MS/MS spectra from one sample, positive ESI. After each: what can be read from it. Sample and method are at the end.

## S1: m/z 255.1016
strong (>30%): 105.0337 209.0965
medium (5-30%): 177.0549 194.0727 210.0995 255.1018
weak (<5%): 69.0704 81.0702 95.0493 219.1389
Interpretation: Formula C16H14O3, ion [M+H]+. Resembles Ketoprofen (CC(C(=O)O)c1cccc(C(=O)c2ccccc2)c1) but not peak for peak; possibly an isomer. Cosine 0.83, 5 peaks. Observed at 0.2 min.
Fragment ions: 105.0337 = C7H5O+; 177.0549 = C10H9O3+; 209.0965 = C15H13O+; 255.1018 = C16H15O3+ (precursor)

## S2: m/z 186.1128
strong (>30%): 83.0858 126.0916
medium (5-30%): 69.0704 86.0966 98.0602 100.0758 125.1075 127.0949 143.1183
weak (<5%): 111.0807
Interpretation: Ion formula C9H16NO3+; adduct and structure open. Observed at 0.2 min.
Fragment ions: 69.0704 = C5H9+; 83.0858 = C6H11+; 86.0966 = C5H12N+; 98.0602 = C5H8NO+; 100.0758 = C5H10NO+; 111.0807 = C7H11O+; 126.0916 = C7H12NO+

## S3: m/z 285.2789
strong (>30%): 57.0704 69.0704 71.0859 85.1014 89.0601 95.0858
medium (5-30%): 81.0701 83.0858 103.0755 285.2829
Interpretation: Ion formula C18H37O2+; adduct and structure open. Observed at 0.3 min.
Fragment ions: 57.0704 = C4H9+; 69.0704 = C5H9+; 71.0859 = C5H11+; 81.0701 = C6H9+; 83.0858 = C6H11+; 85.1014 = C6H13+; 95.0858 = C7H11+; 103.0755 = C5H11O2+

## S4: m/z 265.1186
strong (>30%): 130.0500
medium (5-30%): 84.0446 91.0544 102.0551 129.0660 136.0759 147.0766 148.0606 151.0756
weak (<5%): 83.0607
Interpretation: Phenylacetylglutamine, C13H16N2O4, [M+H]+, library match (level 2). SMILES O=C(O)C(CCC(N)=O)NC(=O)Cc1ccccc1. Observed at 0.3 min.
Fragment ions: 83.0607 = C4H7N2+; 84.0446 = C4H6NO+; 91.0544 = C7H7+ benzyl/tropylium; 102.0551 = C4H8NO2+; 129.0660 = C5H9N2O2+; 130.0500 = C5H8NO3+ (*C(CCC(N)=O)C(=O)O); 136.0759 = C8H10NO+ (*NC(=O)Cc1ccccc1); 147.0766 = C5H11N2O3+ (*NC(CCC(N)=O)C(=O)O)

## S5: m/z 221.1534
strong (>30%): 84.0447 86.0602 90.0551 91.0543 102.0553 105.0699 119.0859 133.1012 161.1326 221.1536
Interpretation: Ion formula C14H21O2+; adduct and structure open. Observed at 0.4 min.
Fragment ions: 91.0543 = C7H7+; 105.0699 = C8H9+; 119.0859 = C9H11+; 133.1012 = C10H13+; 161.1326 = C12H17+; 221.1536 = C14H21O2+ (precursor)

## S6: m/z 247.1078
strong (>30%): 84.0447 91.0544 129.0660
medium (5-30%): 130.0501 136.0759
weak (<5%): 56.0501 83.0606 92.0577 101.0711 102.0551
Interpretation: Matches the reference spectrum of Antineoplaston A10. Formula C13H14N2O3, ion [M+H]+, structure O=C1CCC(NC(=O)Cc2ccccc2)C(=O)N1. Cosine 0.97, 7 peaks. Observed at 0.4 min.
Fragment ions: 56.0501 = C3H6N+; 83.0606 = C4H7N2+; 84.0447 = C4H6NO+; 91.0544 = C7H7+ benzyl/tropylium; 101.0711 = C4H9N2O+; 129.0660 = C5H9N2O2+ (*NC1CCC(=O)NC1=O); 136.0759 = C8H10NO+ (*NC(=O)Cc1ccccc1)

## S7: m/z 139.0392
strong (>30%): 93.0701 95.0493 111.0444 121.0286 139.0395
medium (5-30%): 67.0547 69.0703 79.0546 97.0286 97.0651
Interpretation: Ion formula C7H7O3+; adduct and structure open. Observed at 0.4 min.
Fragment ions: 67.0547 = C5H7+; 95.0493 = C6H7O+; 97.0286 = C5H5O2+; 111.0444 = C6H7O2+; 121.0286 = C7H5O2+; 139.0395 = C7H7O3+ (precursor)

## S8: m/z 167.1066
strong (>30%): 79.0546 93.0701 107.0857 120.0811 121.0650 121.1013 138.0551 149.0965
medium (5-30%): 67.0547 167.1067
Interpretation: Level 4: C10H15O2+. Observed at 0.5 min.
Fragment ions: 67.0547 = C5H7+; 79.0546 = C6H7+; 93.0701 = C7H9+; 107.0857 = C8H11+; 121.0650 = C8H9O+; 121.1013 = C9H13+; 149.0965 = C10H13O+; 167.1067 = C10H15O2+ (precursor)

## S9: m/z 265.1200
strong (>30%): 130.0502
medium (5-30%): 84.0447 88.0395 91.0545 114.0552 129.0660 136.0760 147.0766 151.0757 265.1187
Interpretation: Tentative: Phenylacetylglutamine (C13H16N2O4, [M+H]+), NC(=O)CCC(NC(=O)Cc1ccccc1)C(=O)O, or a close isomer. Observed at 0.6 min.
Fragment ions: 84.0447 = C4H6NO+; 91.0545 = C7H7+; 129.0660 = C5H9N2O2+; 130.0502 = C5H8NO3+; 136.0760 = C8H10NO+; 147.0766 = C5H11N2O3+; 265.1187 = C13H17N2O4+ (precursor)

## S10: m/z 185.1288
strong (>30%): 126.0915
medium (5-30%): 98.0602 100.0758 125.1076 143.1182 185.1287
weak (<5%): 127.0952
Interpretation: Ion formula C9H17N2O2+; adduct and structure open. Likely class: Pyrrolidines. Observed at 0.6 min.
Fragment ions: 98.0602 = C5H8NO+; 100.0758 = C5H10NO+; 125.1076 = C7H13N2+; 126.0915 = C7H12NO+; 143.1182 = C7H15N2O+; 185.1287 = C9H17N2O2+ (precursor)

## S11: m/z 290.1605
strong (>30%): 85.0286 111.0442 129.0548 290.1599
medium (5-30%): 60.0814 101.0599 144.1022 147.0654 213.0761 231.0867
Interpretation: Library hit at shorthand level: CAR 6:1;O2 | C13H23NO6 | [M+H]+. Observed at 0.6 min.
Fragment ions: 60.0814 = C3H10N+; 85.0286 = C4H5O2+; 101.0599 = C5H9O2+; 111.0442 = C6H7O2+; 129.0548 = C6H9O3+; 144.1022 = C7H14NO2+; 213.0761 = C10H13O5+; 231.0867 = C10H15O6+; 290.1599 = C13H24NO6+ (precursor)

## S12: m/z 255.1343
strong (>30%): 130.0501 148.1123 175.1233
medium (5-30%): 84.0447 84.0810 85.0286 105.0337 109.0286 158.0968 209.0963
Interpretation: Likely formula C12H18N2O4 ([M+H]+, ion C12H19N2O4+). Observed at 0.6 min.
Fragment ions: 84.0447 = C4H6NO+; 84.0810 = C5H10N+; 85.0286 = C4H5O2+; 105.0337 = C7H5O+; 109.0286 = C6H5O2+; 130.0501 = C5H8NO3+; 148.1123 = C10H14N+; 158.0968 = C11H12N+; 175.1233 = C11H15N2+
Possible structures for C12H18N2O4 [M+H]+ (probability): pyrraline, NC(CCCCn1c(C=O)ccc1CO)C(=O)O (0.20); CCC=CC=CC(=O)NC(CCC(N)=O)C(=O)O (in silico) (0.03); not listed (0.77)

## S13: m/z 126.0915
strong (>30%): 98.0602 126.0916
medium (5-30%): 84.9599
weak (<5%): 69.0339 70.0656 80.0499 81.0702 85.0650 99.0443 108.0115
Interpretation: Ion formula C7H12NO+; adduct and structure open. Observed at 0.7 min.
Fragment ions: 69.0339 = C4H5O+; 70.0656 = C4H8N+; 80.0499 = C5H6N+; 81.0702 = C6H9+; 85.0650 = C5H9O+; 98.0602 = C5H8NO+; 126.0916 = C7H12NO+ (precursor)

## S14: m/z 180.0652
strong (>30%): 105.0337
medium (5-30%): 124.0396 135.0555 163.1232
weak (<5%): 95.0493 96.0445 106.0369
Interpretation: Ion formula C9H10NO3+; adduct and structure open. Observed at 0.7 min.
Fragment ions: 105.0337 = C7H5O+; 124.0396 = C6H6NO2+

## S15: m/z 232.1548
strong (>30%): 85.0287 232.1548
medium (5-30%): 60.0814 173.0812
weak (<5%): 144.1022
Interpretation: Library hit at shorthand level: CAR 4:0 | C11H22NO4 | [M]+. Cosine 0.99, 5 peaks. Observed at 0.7 min.
Fragment ions: 60.0814 = C3H10N+; 85.0287 = C4H5O2+; 144.1022 = C7H14NO2+; 173.0812 = C8H13O4+; 232.1548 = C11H22NO4+ (precursor)

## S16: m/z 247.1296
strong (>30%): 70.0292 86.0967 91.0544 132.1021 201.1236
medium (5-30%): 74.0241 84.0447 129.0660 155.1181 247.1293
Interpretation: Likely formula C10H18N2O5 ([M+H]+, ion C10H19N2O5+). Observed at 0.8 min.
Fragment ions: 70.0292 = C3H4NO+; 74.0241 = C2H4NO2+; 84.0447 = C4H6NO+; 86.0967 = C5H12N+; 91.0544 = C7H7+; 129.0660 = C5H9N2O2+; 132.1021 = C6H14NO2+; 155.1181 = C8H15N2O+; 201.1236 = C9H17N2O3+; 247.1293 = C10H19N2O5+ (precursor)
Possible structures for C10H18N2O5 [M+H]+ (probability): beta-Aspartylleucine, CC(C)CC(NC(=O)CC(N)C(=O)O)C(=O)O (0.43); Asp-Ile, CCC(C)C(NC(=O)C(N)CC(=O)O)C(=O)O (0.03); not listed (0.54)

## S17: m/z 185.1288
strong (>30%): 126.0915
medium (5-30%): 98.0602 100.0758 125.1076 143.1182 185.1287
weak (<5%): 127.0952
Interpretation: Ion formula C9H17N2O2+; adduct and structure open. Observed at 0.8 min.
Fragment ions: 98.0602 = C5H8NO+; 100.0758 = C5H10NO+; 125.1076 = C7H13N2+; 126.0915 = C7H12NO+; 143.1182 = C7H15N2O+; 185.1287 = C9H17N2O2+ (precursor)

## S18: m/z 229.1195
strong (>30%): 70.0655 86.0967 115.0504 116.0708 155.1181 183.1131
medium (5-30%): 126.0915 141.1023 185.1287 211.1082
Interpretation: Likely formula C10H16N2O4 ([M+H]+, ion C10H17N2O4+). Observed at 0.8 min.
Fragment ions: 70.0655 = C4H8N+; 86.0967 = C5H12N+; 115.0504 = C4H7N2O2+; 116.0708 = C5H10NO2+; 126.0915 = C7H12NO+; 141.1023 = C7H13N2O+; 155.1181 = C8H15N2O+; 183.1131 = C9H15N2O2+; 185.1287 = C9H17N2O2+; 211.1082 = C10H15N2O3+

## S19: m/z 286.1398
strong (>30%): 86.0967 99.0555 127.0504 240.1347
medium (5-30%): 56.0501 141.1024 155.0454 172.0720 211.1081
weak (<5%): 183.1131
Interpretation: Likely formula C12H19N3O5 ([M+H]+, ion C12H20N3O5+). Likely class: Carboxylic acids and derivatives. Observed at 0.8 min.
Fragment ions: 56.0501 = C3H6N+; 86.0967 = C5H12N+; 99.0555 = C4H7N2O+; 127.0504 = C5H7N2O2+; 141.1024 = C7H13N2O+; 155.0454 = C6H7N2O3+; 172.0720 = C6H10N3O3+; 183.1131 = C9H15N2O2+; 211.1081 = C10H15N2O3+; 240.1347 = C11H18N3O3+

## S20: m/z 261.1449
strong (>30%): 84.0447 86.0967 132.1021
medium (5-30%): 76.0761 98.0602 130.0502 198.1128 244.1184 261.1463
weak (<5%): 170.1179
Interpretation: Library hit: gamma-Glutamylleucine; C11H20N2O5; [M+H]+; CC(C)CC(NC(=O)CCC(N)C(=O)O)C(=O)O. A positional isomer or stereoisomer could give the same spectrum. Observed at 0.8 min.
Fragment ions: 84.0447 = C4H6NO+; 86.0967 = C5H12N+; 130.0502 = C5H8NO3+; 132.1021 = C6H14NO2+; 170.1179 = C9H16NO2+; 198.1128 = C10H16NO3+; 244.1184 = C11H18NO5+; 261.1463 = C11H21N2O5+ (precursor)

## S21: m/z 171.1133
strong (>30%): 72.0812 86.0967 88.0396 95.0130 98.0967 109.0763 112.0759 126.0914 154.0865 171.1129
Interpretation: Ion formula C8H15N2O2+; adduct and structure open. Observed at 0.9 min.
Fragment ions: 72.0812 = C4H10N+; 86.0967 = C5H12N+; 88.0396 = C3H6NO2+; 98.0967 = C6H12N+; 109.0763 = C6H9N2+; 112.0759 = C6H10NO+; 126.0914 = C7H12NO+; 154.0865 = C8H12NO2+; 171.1129 = C8H15N2O2+ (precursor)

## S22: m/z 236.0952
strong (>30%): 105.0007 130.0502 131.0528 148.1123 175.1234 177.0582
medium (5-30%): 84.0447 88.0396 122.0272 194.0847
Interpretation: Ion formula C9H18NO4S+; adduct and structure open. Observed at 1.0 min.
Fragment ions: 84.0447 = C4H6NO+; 88.0396 = C3H6NO2+; 105.0007 = C3H5O2S+; 122.0272 = C3H8NO2S+; 130.0502 = C5H8NO3+; 131.0528 = C6H11OS+; 177.0582 = C7H13O3S+; 194.0847 = C7H16NO3S+

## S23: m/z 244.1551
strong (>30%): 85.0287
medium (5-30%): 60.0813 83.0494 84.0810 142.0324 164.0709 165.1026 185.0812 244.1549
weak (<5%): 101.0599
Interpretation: [M+H]+ of CAR 5:1, C12H21NO4 (rule-based lipid annotation). Observed at 1.0 min.
Fragment ions: 60.0813 = C3H10N+; 83.0494 = C5H7O+; 84.0810 = C5H10N+; 85.0287 = C4H5O2+; 101.0599 = C5H9O2+; 164.0709 = C9H10NO2+; 185.0812 = C9H13O4+; 244.1549 = C12H22NO4+ (precursor)

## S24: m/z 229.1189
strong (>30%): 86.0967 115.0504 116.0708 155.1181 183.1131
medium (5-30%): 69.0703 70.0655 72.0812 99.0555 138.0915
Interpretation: Likely formula C10H16N2O4 ([M+H]+, ion C10H17N2O4+). Observed at 1.0 min.
Fragment ions: 69.0703 = C5H9+; 70.0655 = C4H8N+; 72.0812 = C4H10N+; 86.0967 = C5H12N+; 99.0555 = C4H7N2O+; 115.0504 = C4H7N2O2+; 116.0708 = C5H10NO2+; 138.0915 = C8H12NO+; 155.1181 = C8H15N2O+; 183.1131 = C9H15N2O2+

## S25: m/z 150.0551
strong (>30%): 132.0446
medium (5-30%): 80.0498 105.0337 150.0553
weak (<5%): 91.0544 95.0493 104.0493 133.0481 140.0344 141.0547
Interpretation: Ion formula C8H8NO2+; adduct and structure open. Observed at 1.0 min.
Fragment ions: 80.0498 = C5H6N+; 105.0337 = C7H5O+; 132.0446 = C8H6NO+; 150.0553 = C8H8NO2+ (precursor)

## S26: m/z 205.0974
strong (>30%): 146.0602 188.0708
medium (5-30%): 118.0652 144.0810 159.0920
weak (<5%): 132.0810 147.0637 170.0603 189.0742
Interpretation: [M+H]+ of Tryptophan (C11H12N2O2); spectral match. NC(Cc1c[nH]c2ccccc12)C(=O)O Ambiguous: O=C(O)CNCc1c[nH]c2ccccc12 fits too. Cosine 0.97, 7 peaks. Observed at 1.0 min.
Fragment ions: 118.0652 = C8H8N+; 132.0810 = C9H10N+; 144.0810 = C10H10N+; 146.0602 = C9H8NO+; 159.0920 = C10H11N2+; 170.0603 = C11H8NO+; 188.0708 = C11H10NO2+

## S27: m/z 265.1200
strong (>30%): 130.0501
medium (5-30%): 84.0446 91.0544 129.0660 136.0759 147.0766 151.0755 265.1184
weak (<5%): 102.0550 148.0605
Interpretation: Phenylacetylglutamine, C13H16N2O4, [M+H]+, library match (level 2). SMILES NC(=O)CCC(NC(=O)Cc1ccccc1)C(=O)O. Observed at 1.0 min.
Fragment ions: 84.0446 = C4H6NO+; 91.0544 = C7H7+ benzyl/tropylium; 102.0550 = C4H8NO2+; 129.0660 = C5H9N2O2+; 130.0501 = C5H8NO3+ (*C(CCC(N)=O)C(=O)O); 136.0759 = C8H10NO+ (*NC(=O)Cc1ccccc1); 147.0766 = C5H11N2O3+ (*NC(CCC(N)=O)C(=O)O); 265.1184 = C13H17N2O4+ (precursor)

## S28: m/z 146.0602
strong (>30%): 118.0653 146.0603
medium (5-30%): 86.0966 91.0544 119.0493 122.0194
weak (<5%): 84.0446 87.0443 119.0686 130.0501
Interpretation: Ion formula C9H8NO+; adduct and structure open. May be an in-source fragment. Observed at 1.0 min.
Fragment ions: 91.0544 = C7H7+; 118.0653 = C8H8N+; 119.0493 = C8H7O+; 146.0603 = C9H8NO+ (precursor)

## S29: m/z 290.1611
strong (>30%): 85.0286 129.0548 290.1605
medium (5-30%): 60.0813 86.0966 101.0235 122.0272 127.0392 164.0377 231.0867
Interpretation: Lipid: CAR 6:1;O2 (C13H23NO6, [M+H]+). Observed at 1.0 min.
Fragment ions: 60.0813 = C3H10N+; 85.0286 = C4H5O2+; 86.0966 = C5H12N+; 101.0235 = C4H5O3+; 127.0392 = C6H7O3+; 129.0548 = C6H9O3+; 231.0867 = C10H15O6+; 290.1605 = C13H24NO6+ (precursor)

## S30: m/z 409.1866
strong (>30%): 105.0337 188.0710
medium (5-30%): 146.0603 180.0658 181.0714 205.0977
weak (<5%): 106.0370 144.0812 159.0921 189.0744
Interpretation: Ion formula C22H25N4O4+; adduct and structure open. Likely class: Indoles and derivatives. Observed at 1.1 min.
Fragment ions: 105.0337 = C7H5O+; 146.0603 = C9H8NO+; 180.0658 = C9H10NO3+; 181.0714 = C7H9N4O2+; 188.0710 = C11H10NO2+; 205.0977 = C11H13N2O2+
Possible structures for C11H12N2O2 [2M+H]+ (probability): Tryptophan, NC(Cc1c[nH]c2ccccc12)C(=O)O (0.30); not listed (0.70)

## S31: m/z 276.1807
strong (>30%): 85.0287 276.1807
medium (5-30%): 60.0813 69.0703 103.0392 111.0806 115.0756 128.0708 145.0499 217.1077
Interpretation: Level 3: CAR 6:0;O | C13H25NO5 | [M+H]+. Observed at 1.1 min.
Fragment ions: 60.0813 = C3H10N+; 69.0703 = C5H9+; 85.0287 = C4H5O2+; 103.0392 = C4H7O3+; 111.0806 = C7H11O+; 115.0756 = C6H11O2+; 128.0708 = C6H10NO2+; 145.0499 = C6H9O4+; 217.1077 = C10H17O5+; 276.1807 = C13H26NO5+ (precursor)

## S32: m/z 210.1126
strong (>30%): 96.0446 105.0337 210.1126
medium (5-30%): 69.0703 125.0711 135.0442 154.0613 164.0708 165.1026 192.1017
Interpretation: Ion formula C11H16NO3+; adduct and structure open. Observed at 1.2 min.
Fragment ions: 69.0703 = C5H9+; 96.0446 = C5H6NO+; 105.0337 = C7H5O+; 135.0442 = C8H7O2+; 164.0708 = C9H10NO2+; 192.1017 = C11H14NO2+; 210.1126 = C11H16NO3+ (precursor)

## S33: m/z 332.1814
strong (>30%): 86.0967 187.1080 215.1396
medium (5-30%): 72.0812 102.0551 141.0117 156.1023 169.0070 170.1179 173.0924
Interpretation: Likely formula C14H25N3O6 ([M+H]+, ion C14H26N3O6+). Observed at 1.2 min.
Fragment ions: 72.0812 = C4H10N+; 86.0967 = C5H12N+; 102.0551 = C4H8NO2+; 156.1023 = C8H14NO2+; 170.1179 = C9H16NO2+; 173.0924 = C7H13N2O3+; 187.1080 = C8H15N2O3+; 215.1396 = C10H19N2O3+

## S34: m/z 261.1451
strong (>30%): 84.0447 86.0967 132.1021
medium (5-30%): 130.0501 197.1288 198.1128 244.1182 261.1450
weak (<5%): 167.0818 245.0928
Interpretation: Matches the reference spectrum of gamma-Glutamylleucine. Formula C11H20N2O5, ion [M+H]+, structure O=C(O)C(CC(C)C)NC(=O)CCC(N)C(=O)O. Stereochemistry is not determined. Observed at 1.2 min.
Fragment ions: 84.0447 = C4H6NO+; 86.0967 = C5H12N+; 130.0501 = C5H8NO3+; 132.1021 = C6H14NO2+; 198.1128 = C10H16NO3+; 244.1182 = C11H18NO5+; 261.1450 = C11H21N2O5+ (precursor)

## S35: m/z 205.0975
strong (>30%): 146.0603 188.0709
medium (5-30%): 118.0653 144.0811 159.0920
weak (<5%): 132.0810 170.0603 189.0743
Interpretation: Tryptophan, C11H12N2O2, [M+H]+, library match (level 2). SMILES NC(Cc1c[nH]c2ccccc12)C(=O)O The isomer O=C(O)CNCc1c[nH]c2ccccc12 fits about as well. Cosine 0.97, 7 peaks. Observed at 1.2 min.
Fragment ions: 118.0653 = C8H8N+; 132.0810 = C9H10N+; 144.0811 = C10H10N+; 146.0603 = C9H8NO+; 159.0920 = C10H11N2+; 170.0603 = C11H8NO+; 188.0709 = C11H10NO2+

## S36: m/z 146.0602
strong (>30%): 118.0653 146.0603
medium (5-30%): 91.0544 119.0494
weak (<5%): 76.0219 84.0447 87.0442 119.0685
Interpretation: Ion formula C9H8NO+; adduct and structure open. May be an in-source fragment. Observed at 1.2 min.
Fragment ions: 91.0544 = C7H7+; 118.0653 = C8H8N+; 119.0494 = C8H7O+; 146.0603 = C9H8NO+ (precursor)

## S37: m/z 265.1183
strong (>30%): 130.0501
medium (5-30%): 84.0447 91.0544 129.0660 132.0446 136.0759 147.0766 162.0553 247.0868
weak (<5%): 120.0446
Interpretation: Phenylacetylglutamine, C13H16N2O4, [M+H]+, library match (level 2). SMILES NC(=O)CCC(NC(=O)Cc1ccccc1)C(=O)O. Observed at 1.2 min.
Fragment ions: 84.0447 = C4H6NO+; 91.0544 = C7H7+ benzyl/tropylium; 129.0660 = C5H9N2O2+; 130.0501 = C5H8NO3+ (*C(CCC(N)=O)C(=O)O); 136.0759 = C8H10NO+ (*NC(=O)Cc1ccccc1); 147.0766 = C5H11N2O3+ (*NC(CCC(N)=O)C(=O)O)

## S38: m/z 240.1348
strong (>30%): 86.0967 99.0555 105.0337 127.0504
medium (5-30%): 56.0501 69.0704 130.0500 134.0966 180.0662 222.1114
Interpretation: Tentative composition C11H18N3O3+. Observed at 1.3 min.
Fragment ions: 56.0501 = C3H6N+; 69.0704 = C5H9+; 86.0967 = C5H12N+; 99.0555 = C4H7N2O+; 105.0337 = C7H5O+; 127.0504 = C5H7N2O2+; 130.0500 = C5H8NO3+; 134.0966 = C9H12N+; 180.0662 = C9H10NO3+

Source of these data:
Source: Homo sapiens
Instrument: Q Exactive
Material: urine
Extract: methanol
Method: C18 positive ESI, Q Exactive
Clinical group: healthy
Title: Amerindians UrbanizationGradient
Accession: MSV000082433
